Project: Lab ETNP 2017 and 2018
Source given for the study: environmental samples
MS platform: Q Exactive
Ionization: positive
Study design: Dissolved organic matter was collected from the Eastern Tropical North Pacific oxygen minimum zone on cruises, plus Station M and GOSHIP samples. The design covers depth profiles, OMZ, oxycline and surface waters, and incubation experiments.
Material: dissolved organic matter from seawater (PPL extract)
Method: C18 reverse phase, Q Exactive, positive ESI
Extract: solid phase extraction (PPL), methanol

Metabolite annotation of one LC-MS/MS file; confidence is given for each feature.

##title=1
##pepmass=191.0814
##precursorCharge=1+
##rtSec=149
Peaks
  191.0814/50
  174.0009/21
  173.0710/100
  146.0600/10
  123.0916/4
Likely formula C10H10N2O2 ([M+H]+, ion C10H11N2O2+). Confidence 0.98.
Candidates for C10H10N2O2 [M+H]+, with the chance of each: Procodazole, O=C(O)CCc1nc2ccccc2[nH]1: 0.33; 2-[(1S)-1-hydroxyethyl]-1H-quinazolin-4-one, CC(O)c1nc(O)c2ccccc2n1: 0.04; other: 0.63
Annotated peaks: 191.0814: C10H11N2O2+ precursor; 173.0710: C10H9N2O+ (H2O lost); 146.0600: C9H8NO+ (CH3NO lost)

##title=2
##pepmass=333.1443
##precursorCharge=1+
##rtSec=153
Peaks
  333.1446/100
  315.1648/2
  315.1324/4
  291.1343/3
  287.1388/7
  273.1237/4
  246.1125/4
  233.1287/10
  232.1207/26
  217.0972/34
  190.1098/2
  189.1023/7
Ion formula probably C17H21N2O5+. Confidence 0.64.
Annotated peaks: 333.1446: C17H21N2O5+ precursor; 291.1343: C15H19N2O4+ (C2H2O lost); 287.1388: C16H19N2O3+ (CH2O2 lost); 273.1237: C15H17N2O3+ (C2H4O2 lost); 246.1125: C14H16NO3+ (C3H5NO2 lost); 233.1287: C13H17N2O2+; 232.1207: C13H16N2O2+•; 217.0972: C12H13N2O2+; 189.1023: C11H13N2O+

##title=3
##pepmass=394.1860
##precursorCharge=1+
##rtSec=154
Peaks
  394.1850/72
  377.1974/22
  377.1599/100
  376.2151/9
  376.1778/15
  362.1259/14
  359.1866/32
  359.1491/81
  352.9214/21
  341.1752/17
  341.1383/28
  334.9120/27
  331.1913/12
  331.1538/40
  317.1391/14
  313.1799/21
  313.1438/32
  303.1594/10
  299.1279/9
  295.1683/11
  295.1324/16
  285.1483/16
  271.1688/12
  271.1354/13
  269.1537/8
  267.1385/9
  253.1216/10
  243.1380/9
Ion formula C20H28NO7+; adduct and structure open. Confidence 1.00.
Annotated peaks: 394.1850: C20H28NO7+ precursor; 377.1599: C20H25O7+ (NH3 lost); 359.1491: C20H23O6+ (H2O + NH3 lost); 341.1383: C20H21O5+ (2 H2O + NH3 lost); 331.1538: C19H23O5+ (CH5NO2 lost); 317.1391: C18H21O5+ (C2H7NO2 lost); 313.1438: C19H21O4+ (CH7NO3 lost); 303.1594: C18H23O4+ (C2H5NO3 lost); 299.1279: C18H19O4+ (C2H9NO3 lost); 295.1324: C19H19O3+ (CH9NO4 lost); 285.1483: C18H21O3+; 271.1688: C18H23O2+; 269.1537: C18H21O2+; 267.1385: C18H19O2+; 253.1216: C17H17O2+; 243.1380: C16H19O2+

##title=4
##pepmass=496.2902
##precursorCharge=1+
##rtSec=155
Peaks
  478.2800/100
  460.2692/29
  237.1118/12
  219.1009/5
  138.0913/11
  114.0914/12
Ion formula C26H42NO8+; adduct and structure open. Confidence 1.00.
Annotated peaks: 478.2800: C26H40NO7+ (H2O lost); 460.2692: C26H38NO6+ (2 H2O lost); 237.1118: C13H17O4+; 219.1009: C13H15O3+; 138.0913: C8H12NO+; 114.0914: C6H12NO+

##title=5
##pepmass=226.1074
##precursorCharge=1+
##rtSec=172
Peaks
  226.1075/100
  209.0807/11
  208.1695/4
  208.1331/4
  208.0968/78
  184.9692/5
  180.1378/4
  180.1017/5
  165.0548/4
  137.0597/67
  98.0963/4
Likely formula C11H15NO4 ([M+H]+, ion C11H16NO4+). Confidence 0.89.
Annotated peaks: 226.1075: C11H16NO4+ precursor; 209.0807: C11H13O4+ (NH3 lost); 208.0968: C11H14NO3+ (H2O lost); 180.1017: C10H14NO2+ (CH2O2 lost); 165.0548: C9H9O3+ (C2H7NO lost); 137.0597: C8H9O2+ (C3H7NO2 lost); 98.0963: C6H12N+

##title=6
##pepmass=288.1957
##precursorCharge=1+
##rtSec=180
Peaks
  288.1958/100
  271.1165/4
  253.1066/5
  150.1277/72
Ion formula C18H26NO2+; adduct and structure open. Confidence 0.98.
Annotated peaks: 288.1958: C18H26NO2+ precursor; 150.1277: C10H16N+

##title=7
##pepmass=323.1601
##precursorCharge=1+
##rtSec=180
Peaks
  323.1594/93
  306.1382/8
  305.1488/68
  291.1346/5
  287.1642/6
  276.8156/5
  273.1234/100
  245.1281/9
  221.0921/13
Likely formula C16H22N2O5 ([M+H]+, ion C16H23N2O5+). Confidence 0.88.
Annotated peaks: 323.1594: C16H23N2O5+ precursor; 305.1488: C16H21N2O4+ (H2O lost); 291.1346: C15H19N2O4+ (CH4O lost); 273.1234: C15H17N2O3+ (CH6O2 lost); 245.1281: C14H17N2O2+ (C2H6O3 lost); 221.0921: C11H13N2O3+

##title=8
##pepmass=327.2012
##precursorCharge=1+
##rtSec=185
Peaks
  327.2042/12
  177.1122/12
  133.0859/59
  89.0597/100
Ion formula C14H31O8+; adduct and structure open. Likely class: Organooxygen compounds. Confidence 1.00.
Annotated peaks: 327.2042: C14H31O8+ precursor; 177.1122: C8H17O4+; 133.0859: C6H13O3+; 89.0597: C4H9O2+

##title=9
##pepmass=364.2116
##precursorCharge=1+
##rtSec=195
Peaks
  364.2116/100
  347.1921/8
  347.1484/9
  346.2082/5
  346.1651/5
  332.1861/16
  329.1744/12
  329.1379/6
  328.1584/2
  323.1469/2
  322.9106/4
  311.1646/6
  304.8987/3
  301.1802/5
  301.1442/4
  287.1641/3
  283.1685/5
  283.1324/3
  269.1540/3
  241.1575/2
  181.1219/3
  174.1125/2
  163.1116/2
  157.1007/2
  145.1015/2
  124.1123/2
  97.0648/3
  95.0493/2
Ion formula C20H30NO5+; adduct and structure open. Confidence 0.99.
Annotated peaks: 364.2116: C20H30NO5+ precursor; 332.1861: C19H26NO4+ (CH4O lost); 329.1744: C20H25O4+ (H2O + NH3 lost); 311.1646: C20H23O3+ (2 H2O + NH3 lost); 301.1802: C19H25O3+ (CH5NO2 lost); 301.1442: C18H21O4+ (C2H9NO lost); 287.1641: C18H23O3+ (C2H7NO2 lost); 283.1685: C19H23O2+ (CH7NO3 lost); 283.1324: C18H19O3+ (C2H11NO2 lost); 269.1540: C18H21O2+ (C2H9NO3 lost); 181.1219: C11H17O2+; 174.1125: C8H16NO3+; 163.1116: C11H15O+; 157.1007: C12H13+; 145.1015: C11H13+; 97.0648: C6H9O+; 95.0493: C6H7O+

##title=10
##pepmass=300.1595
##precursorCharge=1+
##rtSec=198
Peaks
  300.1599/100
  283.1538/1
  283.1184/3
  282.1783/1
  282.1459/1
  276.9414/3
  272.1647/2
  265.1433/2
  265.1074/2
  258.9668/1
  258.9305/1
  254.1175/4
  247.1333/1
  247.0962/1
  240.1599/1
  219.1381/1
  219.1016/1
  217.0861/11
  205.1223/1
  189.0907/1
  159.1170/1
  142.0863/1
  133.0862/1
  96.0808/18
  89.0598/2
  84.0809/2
Ion formula C18H22NO3+; adduct and structure open. Confidence 0.99.
Annotated peaks: 300.1599: C18H22NO3+ precursor; 272.1647: C17H22NO2+ (CO lost); 254.1175: C16H16NO2+ (C2H6O lost); 247.1333: C15H19O3+ (C3H3N lost); 219.1381: C14H19O2+ (C4H3NO lost); 219.1016: C13H15O3+ (C5H7N lost); 217.0861: C13H13O3+ (C5H9N lost); 205.1223: C13H17O2+ (C5H5NO lost); 189.0907: C12H13O2+; 159.1170: C12H15+; 142.0863: C7H12NO2+; 96.0808: C6H10N+; 84.0809: C5H10N+

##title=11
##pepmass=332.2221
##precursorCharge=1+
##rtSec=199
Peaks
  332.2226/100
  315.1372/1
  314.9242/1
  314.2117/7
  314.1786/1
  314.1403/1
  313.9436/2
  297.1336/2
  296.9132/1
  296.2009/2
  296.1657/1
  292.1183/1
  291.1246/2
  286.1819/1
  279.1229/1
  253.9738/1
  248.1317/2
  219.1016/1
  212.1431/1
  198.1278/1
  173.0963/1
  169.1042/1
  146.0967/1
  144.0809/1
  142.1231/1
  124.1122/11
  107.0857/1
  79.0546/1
Ion formula C20H30NO3+; adduct and structure open. Confidence 0.99.
Annotated peaks: 332.2226: C20H30NO3+ precursor; 314.2117: C20H28NO2+ (H2O lost); 296.2009: C20H26NO+ (2 H2O lost); 219.1016: C13H15O3+; 212.1431: C15H18N+; 198.1278: C14H16N+; 173.0963: C12H13O+; 146.0967: C10H12N+; 144.0809: C10H10N+; 142.1231: C8H16NO+; 124.1122: C8H14N+; 107.0857: C8H11+; 79.0546: C6H7+

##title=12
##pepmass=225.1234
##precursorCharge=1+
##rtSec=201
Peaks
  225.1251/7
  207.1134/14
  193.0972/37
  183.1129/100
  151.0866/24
Likely formula C11H16N2O3 ([M+H]+, ion C11H17N2O3+). Confidence 0.87.
Annotated peaks: 225.1251: C11H17N2O3+ precursor; 207.1134: C11H15N2O2+ (H2O lost); 193.0972: C10H13N2O2+ (CH4O lost); 183.1129: C9H15N2O2+ (C2H2O lost); 151.0866: C8H11N2O+ (C3H6O2 lost)

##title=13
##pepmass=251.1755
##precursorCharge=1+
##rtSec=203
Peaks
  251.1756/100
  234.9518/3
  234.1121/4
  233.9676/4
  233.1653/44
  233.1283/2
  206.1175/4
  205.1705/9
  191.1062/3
Likely formula C14H22N2O2 ([M+H]+, ion C14H23N2O2+). Confidence 0.96.
Annotated peaks: 251.1756: C14H23N2O2+ precursor; 233.1653: C14H21N2O+ (H2O lost); 206.1175: C12H16NO2+ (C2H7N lost); 205.1705: C13H21N2+ (CH2O2 lost); 191.1062: C12H15O2+ (C2H8N2 lost)

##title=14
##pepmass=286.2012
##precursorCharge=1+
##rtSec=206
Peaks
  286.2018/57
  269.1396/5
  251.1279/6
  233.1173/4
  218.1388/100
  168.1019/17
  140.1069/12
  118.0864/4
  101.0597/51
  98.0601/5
Ion formula C15H28NO4+; adduct and structure open. Confidence 0.96.
Annotated peaks: 286.2018: C15H28NO4+ precursor; 218.1388: C10H20NO4+ (C5H8 lost); 168.1019: C9H14NO2+; 140.1069: C8H14NO+; 118.0864: C5H12NO2+; 101.0597: C5H9O2+; 98.0601: C5H8NO+

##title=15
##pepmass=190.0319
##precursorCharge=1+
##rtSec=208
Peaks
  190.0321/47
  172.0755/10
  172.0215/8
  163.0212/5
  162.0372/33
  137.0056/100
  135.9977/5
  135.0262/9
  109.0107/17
Ion formula C10H8NOS+; adduct and structure open. Confidence 0.99.
Annotated peaks: 190.0321: C10H8NOS+ precursor; 172.0215: C10H6NS+ (H2O lost); 163.0212: C9H7OS+ (HCN lost); 162.0372: C9H8NS+ (CO lost); 137.0056: C7H5OS+ (C3H3N lost); 135.0262: C8H7S+ (C2HNO lost); 109.0107: C6H5S+ (C4H3NO lost)

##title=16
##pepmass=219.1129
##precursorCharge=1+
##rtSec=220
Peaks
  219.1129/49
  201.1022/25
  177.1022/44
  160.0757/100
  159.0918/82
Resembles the [M+H]+ spectrum of C5:0 Serotonin (CCCCC(=O)NCCc1c[nH]c2ccc(O)cc12, m/z 261.1598); the precursor differs by -C3H6. Likely C12H14N2O2, observed as [M+H]+. The link is tentative.
Annotated peaks: 219.1129: C12H15N2O2+ precursor; 201.1022: C12H13N2O+ (H2O lost); 177.1022: C10H13N2O+ (C2H2O lost); 160.0757: C10H10NO+ (C2H5NO lost); 159.0918: C10H11N2+ (C2H4O2 lost)

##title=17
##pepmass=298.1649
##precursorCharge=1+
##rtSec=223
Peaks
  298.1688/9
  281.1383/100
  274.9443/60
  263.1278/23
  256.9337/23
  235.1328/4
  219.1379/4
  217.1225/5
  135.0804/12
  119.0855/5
Likely formula C15H20O5 ([M+NH4]+, ion C15H24NO5+). Confidence 0.96.
Annotated peaks: 281.1383: C15H21O5+ (NH3 lost); 263.1278: C15H19O4+ (H2O + NH3 lost); 235.1328: C14H19O3+ (CH5NO2 lost); 219.1379: C14H19O2+ (CH5NO3 lost); 217.1225: C14H17O2+ (CH7NO3 lost); 135.0804: C9H11O+; 119.0855: C9H11+

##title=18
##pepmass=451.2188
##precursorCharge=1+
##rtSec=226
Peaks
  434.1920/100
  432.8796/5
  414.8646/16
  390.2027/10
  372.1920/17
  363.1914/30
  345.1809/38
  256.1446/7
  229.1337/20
Ion formula probably C21H31N4O7+. Confidence 0.55.
Annotated peaks: 434.1920: C21H28N3O7+ (NH3 lost); 390.2027: C20H28N3O5+ (CH3NO2 lost); 372.1920: C20H26N3O4+ (CH5NO3 lost); 363.1914: C19H27N2O5+ (C2H4N2O2 lost); 345.1809: C19H25N2O4+; 256.1446: C15H18N3O+; 229.1337: C14H17N2O+

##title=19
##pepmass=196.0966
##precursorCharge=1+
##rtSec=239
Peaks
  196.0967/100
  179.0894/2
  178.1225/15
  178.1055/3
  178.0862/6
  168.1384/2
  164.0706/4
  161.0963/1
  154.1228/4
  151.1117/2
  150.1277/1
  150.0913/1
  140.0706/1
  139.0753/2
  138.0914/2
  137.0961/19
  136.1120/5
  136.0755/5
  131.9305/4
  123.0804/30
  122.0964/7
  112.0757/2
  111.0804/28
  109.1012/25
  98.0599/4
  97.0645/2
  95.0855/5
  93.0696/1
Ion formula C10H14NO3+; adduct and structure open. Confidence 0.99.
Annotated peaks: 196.0967: C10H14NO3+ precursor; 178.0862: C10H12NO2+ (H2O lost); 164.0706: C9H10NO2+ (CH4O lost); 150.0913: C9H12NO+ (CH2O2 lost); 140.0706: C7H10NO2+ (C3H4O lost); 139.0753: C8H11O2+ (C2H3NO lost); 138.0914: C8H12NO+ (C2H2O2 lost); 137.0961: C9H13O+ (CHNO2 lost); 136.0755: C8H10NO+ (C2H4O2 lost); 123.0804: C8H11O+ (C2H3NO2 lost); 122.0964: C8H12N+ (C2H2O3 lost); 112.0757: C6H10NO+ (C4H4O2 lost); 111.0804: C7H11O+ (C3H3NO2 lost); 109.1012: C8H13+ (C2HNO3 lost); 98.0599: C5H8NO+ (C5H6O2 lost); 97.0645: C6H9O+ (C4H5NO2 lost); 95.0855: C7H11+; 93.0696: C7H9+

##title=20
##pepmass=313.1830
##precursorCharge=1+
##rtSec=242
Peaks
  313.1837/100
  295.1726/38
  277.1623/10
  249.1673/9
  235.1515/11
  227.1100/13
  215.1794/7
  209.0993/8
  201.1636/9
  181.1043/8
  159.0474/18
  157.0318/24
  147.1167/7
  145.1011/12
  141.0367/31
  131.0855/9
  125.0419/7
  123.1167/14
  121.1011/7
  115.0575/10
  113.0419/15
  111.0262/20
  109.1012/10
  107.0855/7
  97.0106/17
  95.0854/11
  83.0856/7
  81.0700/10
Ion formula probably C17H29O3S+. Confidence 0.85.
Annotated peaks: 313.1837: C17H29O3S+ precursor; 295.1726: C17H27O2S+ (H2O lost); 277.1623: C17H25OS+ (2 H2O lost); 249.1673: C16H25S+ (CH2O2 + H2O lost); 235.1515: C15H23S+ (C2H6O3 lost); 227.1100: C12H19O2S+ (C5H10O lost); 215.1794: C16H23+ (CH6O3S lost); 209.0993: C12H17OS+; 201.1636: C15H21+; 181.1043: C11H17S+; 159.0474: C7H11O2S+; 157.0318: C7H9O2S+; 147.1167: C11H15+; 145.1011: C11H13+; 141.0367: C7H9OS+; 131.0855: C10H11+; 125.0419: C7H9S+; 123.1167: C9H15+; 121.1011: C9H13+; 115.0575: C6H11S+; 113.0419: C6H9S+; 111.0262: C6H7S+; 109.1012: C8H13+; 107.0855: C8H11+; 97.0106: C5H5S+; 95.0854: C7H11+; 83.0856: C6H11+; 81.0700: C6H9+

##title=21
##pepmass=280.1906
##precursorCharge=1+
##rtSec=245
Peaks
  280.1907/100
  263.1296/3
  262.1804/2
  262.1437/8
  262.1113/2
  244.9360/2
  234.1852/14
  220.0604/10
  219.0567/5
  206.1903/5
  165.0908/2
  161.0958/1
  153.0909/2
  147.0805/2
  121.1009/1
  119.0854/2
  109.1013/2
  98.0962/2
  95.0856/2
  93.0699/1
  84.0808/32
Ion formula C16H26NO3+; adduct and structure open. Confidence 0.99.
Annotated peaks: 280.1907: C16H26NO3+ precursor; 262.1804: C16H24NO2+ (H2O lost); 234.1852: C15H24NO+ (CH2O2 lost); 206.1903: C14H24N+ (C2H2O3 lost); 165.0908: C10H13O2+; 161.0958: C11H13O+; 153.0909: C9H13O2+; 147.0805: C10H11O+; 121.1009: C9H13+; 119.0854: C9H11+; 109.1013: C8H13+; 98.0962: C6H12N+; 95.0856: C7H11+; 93.0699: C7H9+; 84.0808: C5H10N+

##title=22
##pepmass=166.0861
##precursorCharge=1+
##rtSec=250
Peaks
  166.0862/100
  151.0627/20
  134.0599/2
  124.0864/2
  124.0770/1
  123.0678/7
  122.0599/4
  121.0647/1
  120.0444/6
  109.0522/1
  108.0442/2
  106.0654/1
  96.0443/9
Ion formula C9H12NO2+; adduct and structure open. Confidence 1.00.
Annotated peaks: 166.0862: C9H12NO2+ precursor; 151.0627: C8H9NO2+•; 134.0599: C8H8NO+ (CH4O lost); 123.0678: C7H9NO+•; 122.0599: C7H8NO+ (C2H4O lost); 121.0647: C8H9O+ (CH3NO lost); 120.0444: C7H6NO+ (C2H6O lost); 108.0442: C6H6NO+ (C3H6O lost); 106.0654: C7H8N+ (C2H4O2 lost); 96.0443: C5H6NO+ (C4H6O lost)
